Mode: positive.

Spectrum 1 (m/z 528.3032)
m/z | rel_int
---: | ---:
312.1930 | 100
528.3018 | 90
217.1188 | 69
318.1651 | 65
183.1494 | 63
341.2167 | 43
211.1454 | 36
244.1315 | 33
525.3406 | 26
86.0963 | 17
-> C24H42N5O8+; most likely C24H41N5O8 as [M+H]+. No structure assigned. Likely class: Polypeptides. RT = 1.7 min.
Ranked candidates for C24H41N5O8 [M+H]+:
- 0.08 CCC(C)C(NC(=O)C1CCCN1)C(=O)NC(C(=O)N1CCCC1C(=O)NC(C(=O)O)C(C)O)C(C)O (in silico)
- 0.05 CC(C)CC(NC(=O)C1CCCN1)C(=O)NC(C(=O)N1CCCC1C(=O)NC(C(=O)O)C(C)O)C(C)O (in silico)
- 0.87 not listed
Peak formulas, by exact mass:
- 86.0963 = C5H12N+
- 183.1494 = C10H19N2O+
- 217.1188 = C9H17N2O4+
- 244.1315 = C15H18NO2+
- 312.1930 = C15H26N3O4+
- 318.1651 = C13H24N3O6+

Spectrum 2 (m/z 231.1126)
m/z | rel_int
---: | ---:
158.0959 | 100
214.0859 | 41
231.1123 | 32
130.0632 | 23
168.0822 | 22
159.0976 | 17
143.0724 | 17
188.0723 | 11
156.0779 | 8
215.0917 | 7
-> [M+H]+ of C13H14N2O2. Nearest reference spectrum Tetrahydroharman-3-carboxylic acid, CC1NC(C(=O)O)Cc2c1[nH]c1ccccc21; the fit is partial, so an isomer is as likely. (Alkaloids and derivatives / Harmala alkaloids). RT = 1.7 min.
Peak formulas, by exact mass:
- 130.0632 = C9H8N+
- 158.0959 = C11H12N+ (C2H3NO2 lost)
- 214.0859 = C13H12NO2+ (NH3 lost)
- 231.1123 = C13H15N2O2+ (precursor)

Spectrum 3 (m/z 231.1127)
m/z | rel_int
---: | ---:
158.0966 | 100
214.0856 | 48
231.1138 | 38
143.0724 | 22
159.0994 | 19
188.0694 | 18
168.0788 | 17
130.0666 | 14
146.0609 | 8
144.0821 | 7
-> Formula C13H14N2O2, ion [M+H]+. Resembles Tetrahydroharman-3-carboxylic acid (CC1NC(C(=O)O)Cc2c1[nH]c1ccccc21) but not peak for peak; possibly an isomer. Compound class: Alkaloids and derivatives > Harmala alkaloids. RT = 1.7 min.
Peak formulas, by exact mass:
- 146.0609 = C9H8NO+ (C4H7NO lost)
- 158.0966 = C11H12N+ (C2H3NO2 lost)
- 168.0788 = C12H10N+ (CH5NO2 lost)
- 188.0694 = C11H10NO2+ (C2H5N lost)
- 214.0856 = C13H12NO2+ (NH3 lost)
- 231.1138 = C13H15N2O2+ (precursor)

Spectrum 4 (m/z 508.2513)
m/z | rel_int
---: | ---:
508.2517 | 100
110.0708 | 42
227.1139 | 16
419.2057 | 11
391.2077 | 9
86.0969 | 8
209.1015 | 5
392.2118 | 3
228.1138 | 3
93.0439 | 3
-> C22H34N7O7+; most likely C22H33N7O7 as [M+H]+. No structure assigned. Likely class: Polypeptides. RT = 1.7 min.
Ranked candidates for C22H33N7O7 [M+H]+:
- 0.21 CCC(C)C(NC(=O)CNC(=O)C1CCC(=O)N1)C(=O)NC(Cc1cnc[nH]1)C(=O)NC(C)C(=O)O (in silico)
- 0.79 not listed
Peak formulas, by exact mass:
- 86.0969 = C5H12N+
- 93.0439 = C5H5N2+
- 110.0708 = C5H8N3+
- 228.1138 = C13H14N3O+
- 391.2077 = C18H27N6O4+
- 508.2517 = C22H34N7O7+ (precursor)

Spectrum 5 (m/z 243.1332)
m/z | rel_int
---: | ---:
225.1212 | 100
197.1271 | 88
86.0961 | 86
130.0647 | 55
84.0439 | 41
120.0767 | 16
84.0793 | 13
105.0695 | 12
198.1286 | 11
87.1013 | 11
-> C11H19N2O4+; most likely C11H18N2O4 as [M+H]+. No structure assigned. Likely class: Carboxylic acids and derivatives. RT = 1.8 min.
Ranked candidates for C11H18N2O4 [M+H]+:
- 0.38 CC(C)CC1NC(=O)C(CCC(=O)O)NC1=O
- 0.06 Pyroglutamylleucine, CC(C)CC(NC(=O)C1CCC(=O)N1)C(=O)O
- 0.06 3-(5-butan-2-yl-3,6-dioxopiperazin-2-yl)propanoic acid, CCC(C)C1NC(=O)C(CCC(=O)O)NC1=O
- 0.50 not listed
Peak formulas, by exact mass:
- 84.0439 = C4H6NO+
- 84.0793 = C5H10N+
- 86.0961 = C5H12N+
- 105.0695 = C8H9+
- 130.0647 = C9H8N+
- 197.1271 = C10H17N2O2+ (CH2O2 lost)
- 225.1212 = C11H17N2O3+ (H2O lost)

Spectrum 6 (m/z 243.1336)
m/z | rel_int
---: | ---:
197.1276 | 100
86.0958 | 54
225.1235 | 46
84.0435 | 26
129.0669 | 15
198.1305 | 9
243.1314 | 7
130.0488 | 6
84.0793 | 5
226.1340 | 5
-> C11H19N2O4+; most likely C11H18N2O4 as [M+H]+. No structure assigned. Likely class: Carboxylic acids and derivatives. RT = 1.8 min.
Ranked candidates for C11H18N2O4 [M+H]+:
- 0.07 3-(5-butan-2-yl-3,6-dioxopiperazin-2-yl)propanoic acid, CCC(C)C1NC(=O)C(CCC(=O)O)NC1=O
- 0.06 PyroglutamylIsoleucine, CCC(C)C(NC(=O)C1CCC(=O)N1)C(=O)O
- 0.05 Pyroglutamylleucine, CC(C)CC(NC(=O)C1CCC(=O)N1)C(=O)O
- 0.82 not listed
Peak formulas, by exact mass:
- 84.0435 = C4H6NO+
- 84.0793 = C5H10N+
- 86.0958 = C5H12N+
- 129.0669 = C5H9N2O2+
- 130.0488 = C5H8NO3+
- 197.1276 = C10H17N2O2+ (CH2O2 lost)
- 225.1235 = C11H17N2O3+ (H2O lost)
- 243.1314 = C11H19N2O4+ (precursor)

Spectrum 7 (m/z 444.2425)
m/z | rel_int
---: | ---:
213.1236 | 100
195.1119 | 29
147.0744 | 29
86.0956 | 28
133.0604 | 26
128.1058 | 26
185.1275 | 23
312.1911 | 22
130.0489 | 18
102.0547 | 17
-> C19H34N5O7+; most likely C19H33N5O7 as [M+H]+. No structure assigned. RT = 1.9 min.
Peak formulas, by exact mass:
- 86.0956 = C5H12N+
- 102.0547 = C4H8NO2+
- 128.1058 = C7H14NO+
- 130.0489 = C5H8NO3+
- 133.0604 = C4H9N2O3+
- 185.1275 = C9H17N2O2+
- 195.1119 = C10H15N2O2+
- 213.1236 = C10H17N2O3+
- 312.1911 = C15H26N3O4+

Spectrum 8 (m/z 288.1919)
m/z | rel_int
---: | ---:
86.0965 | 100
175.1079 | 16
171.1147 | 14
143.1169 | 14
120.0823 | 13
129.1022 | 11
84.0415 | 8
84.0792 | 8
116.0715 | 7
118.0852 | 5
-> C13H26N3O4+; most likely C13H25N3O4 as [M+H]+. No structure assigned. Likely class: Polypeptides. RT = 2.0 min.
Ranked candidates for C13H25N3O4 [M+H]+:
- 0.28 Leu-Gly-Val, CC(C)CC(N)C(=O)NCC(=O)NC(C(=O)O)C(C)C
- 0.17 Ile-Gly-Val, CCC(C)C(N)C(=O)NCC(=O)NC(C(=O)O)C(C)C
- 0.55 not listed
Peak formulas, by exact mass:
- 84.0792 = C5H10N+
- 86.0965 = C5H12N+
- 116.0715 = C5H10NO2+
- 118.0852 = C5H12NO2+
- 129.1022 = C6H13N2O+
- 143.1169 = C7H15N2O+
- 175.1079 = C7H15N2O3+

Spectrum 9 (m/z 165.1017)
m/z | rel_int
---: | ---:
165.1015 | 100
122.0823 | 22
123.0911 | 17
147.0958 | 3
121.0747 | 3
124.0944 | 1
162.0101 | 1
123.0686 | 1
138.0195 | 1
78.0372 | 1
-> C9H13N2O+; most likely C9H12N2O as [M+H]+. No structure assigned. Likely class: Diazines. RT = 2.0 min.
Peak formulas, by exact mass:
- 121.0747 = C7H9N2+ (C2H4O lost)
- 123.0911 = C7H11N2+ (C2H2O lost)
- 165.1015 = C9H13N2O+ (precursor)

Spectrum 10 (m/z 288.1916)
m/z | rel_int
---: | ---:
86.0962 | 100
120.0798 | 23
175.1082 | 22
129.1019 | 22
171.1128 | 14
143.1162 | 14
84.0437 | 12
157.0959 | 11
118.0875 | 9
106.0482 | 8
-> C13H26N3O4+; most likely C13H25N3O4 as [M+H]+. No structure assigned. Likely class: Polypeptides. RT = 2.0 min.
Ranked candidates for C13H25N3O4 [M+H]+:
- 0.28 Leu-Gly-Val, CC(C)CC(N)C(=O)NCC(=O)NC(C(=O)O)C(C)C
- 0.17 Ile-Gly-Val, CCC(C)C(N)C(=O)NCC(=O)NC(C(=O)O)C(C)C
- 0.55 not listed
Peak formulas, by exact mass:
- 84.0437 = C4H6NO+
- 86.0962 = C5H12N+
- 106.0482 = C3H8NO3+
- 118.0875 = C5H12NO2+
- 120.0798 = C8H10N+
- 129.1019 = C6H13N2O+
- 143.1162 = C7H15N2O+
- 157.0959 = C7H13N2O2+
- 171.1128 = C8H15N2O2+
- 175.1082 = C7H15N2O3+

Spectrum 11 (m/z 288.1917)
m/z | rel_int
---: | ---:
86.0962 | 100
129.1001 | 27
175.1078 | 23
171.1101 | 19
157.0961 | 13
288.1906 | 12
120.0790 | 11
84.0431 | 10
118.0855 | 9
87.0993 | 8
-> C13H26N3O4+; most likely C13H25N3O4 as [M+H]+. No structure assigned. Likely class: Polypeptides. RT = 2.0 min.
Ranked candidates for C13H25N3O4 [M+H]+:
- 0.28 Leu-Gly-Val, CC(C)CC(N)C(=O)NCC(=O)NC(C(=O)O)C(C)C
- 0.17 Ile-Gly-Val, CCC(C)C(N)C(=O)NCC(=O)NC(C(=O)O)C(C)C
- 0.55 not listed
Peak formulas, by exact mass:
- 84.0431 = C4H6NO+
- 86.0962 = C5H12N+
- 118.0855 = C5H12NO2+
- 120.0790 = C8H10N+
- 157.0961 = C7H13N2O2+
- 175.1078 = C7H15N2O3+
- 288.1906 = C13H26N3O4+ (precursor)

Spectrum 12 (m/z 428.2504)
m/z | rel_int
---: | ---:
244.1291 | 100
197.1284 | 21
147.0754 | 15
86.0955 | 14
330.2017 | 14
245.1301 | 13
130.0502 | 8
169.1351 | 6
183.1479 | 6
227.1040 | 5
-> C19H34N5O6+; most likely C19H33N5O6 as [M+H]+. No structure assigned. Likely class: Polypeptides. RT = 2.1 min.
Ranked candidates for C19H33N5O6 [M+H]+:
- 0.08 CCC(C)C(NC(=O)C(C)N)C(=O)N1CCCC1C(=O)NC(CCC(N)=O)C(=O)O (in silico)
- 0.05 CC(C)CC(NC(=O)C(C)N)C(=O)N1CCCC1C(=O)NC(CCC(N)=O)C(=O)O (in silico)
- 0.87 not listed
Peak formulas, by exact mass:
- 86.0955 = C5H12N+
- 130.0502 = C5H8NO3+
- 147.0754 = C5H11N2O3+
- 183.1479 = C10H19N2O+
- 197.1284 = C10H17N2O2+
- 244.1291 = C10H18N3O4+
- 330.2017 = C15H28N3O5+ (C4H6N2O lost)

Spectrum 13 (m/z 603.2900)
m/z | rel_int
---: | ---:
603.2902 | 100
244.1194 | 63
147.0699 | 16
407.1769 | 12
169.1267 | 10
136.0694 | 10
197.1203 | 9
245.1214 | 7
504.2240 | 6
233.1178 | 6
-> Not annotated. RT = 2.2 min

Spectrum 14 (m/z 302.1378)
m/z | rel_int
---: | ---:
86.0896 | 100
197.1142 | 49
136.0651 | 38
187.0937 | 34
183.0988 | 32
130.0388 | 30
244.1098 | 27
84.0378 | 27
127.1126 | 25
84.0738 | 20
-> No confident match or formula. RT = 2.3 min

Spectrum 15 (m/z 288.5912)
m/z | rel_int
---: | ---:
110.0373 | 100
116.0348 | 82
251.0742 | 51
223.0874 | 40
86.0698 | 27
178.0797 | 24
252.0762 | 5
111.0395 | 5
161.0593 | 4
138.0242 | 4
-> Unknown. RT = 2.4 min

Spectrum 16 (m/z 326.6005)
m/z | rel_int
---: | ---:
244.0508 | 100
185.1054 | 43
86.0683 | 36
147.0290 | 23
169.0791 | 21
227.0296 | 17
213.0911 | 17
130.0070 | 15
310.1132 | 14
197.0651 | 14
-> Unassigned. RT = 2.5 min

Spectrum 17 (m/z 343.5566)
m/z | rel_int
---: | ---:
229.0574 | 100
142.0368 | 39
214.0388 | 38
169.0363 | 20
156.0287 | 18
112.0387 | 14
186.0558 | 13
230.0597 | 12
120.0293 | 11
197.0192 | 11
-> Unassigned. RT = 2.5 min

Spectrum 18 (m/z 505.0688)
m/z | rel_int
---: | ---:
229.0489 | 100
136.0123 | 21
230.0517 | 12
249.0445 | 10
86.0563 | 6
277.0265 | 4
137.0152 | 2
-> Not annotated. RT = 2.6 min

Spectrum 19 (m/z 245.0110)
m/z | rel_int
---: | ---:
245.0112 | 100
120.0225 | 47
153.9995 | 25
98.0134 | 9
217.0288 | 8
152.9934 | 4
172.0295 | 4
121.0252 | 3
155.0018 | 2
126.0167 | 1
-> No confident match or formula. RT = 2.6 min

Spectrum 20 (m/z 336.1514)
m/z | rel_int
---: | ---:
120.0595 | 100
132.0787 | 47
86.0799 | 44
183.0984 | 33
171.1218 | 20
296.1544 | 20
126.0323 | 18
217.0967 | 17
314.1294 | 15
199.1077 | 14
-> No confident match or formula. RT = 2.8 min

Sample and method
Study organism: Escherichia coli
Mass spectrometer: maXis 4G
Study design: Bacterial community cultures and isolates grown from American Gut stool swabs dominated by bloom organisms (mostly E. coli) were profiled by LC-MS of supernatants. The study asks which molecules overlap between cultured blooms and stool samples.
Material: culture supernatant
Extract: solid-phase extraction, methanol eluate
Medium: tryptic soy broth
Study: AMG Bloom Attack
Accession: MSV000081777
